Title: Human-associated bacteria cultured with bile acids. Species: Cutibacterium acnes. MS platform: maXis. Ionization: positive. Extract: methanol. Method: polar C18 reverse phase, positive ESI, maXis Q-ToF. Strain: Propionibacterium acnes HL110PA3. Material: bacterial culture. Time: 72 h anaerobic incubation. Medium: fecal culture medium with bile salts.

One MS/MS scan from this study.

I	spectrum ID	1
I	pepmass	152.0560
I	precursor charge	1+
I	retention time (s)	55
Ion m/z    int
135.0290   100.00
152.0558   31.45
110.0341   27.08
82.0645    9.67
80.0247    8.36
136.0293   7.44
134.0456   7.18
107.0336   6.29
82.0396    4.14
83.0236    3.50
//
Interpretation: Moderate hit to guanine, c1(=N)nc(O)c2nc[nH]c2[nH]1; C5H5N5O as [M+H]+. The formula is firmer than the structure. The spectrum does not separate it from Isoguanine (Nc1nc(=O)[nH]c2nc[nH]c12).
Peaks: 110.0341 C4H4N3O+ (loss of CH2N2) | 134.0456 C5H4N5+ (loss of H2O) | 135.0290 C5H3N4O+ (loss of NH3) | 152.0558 precursor
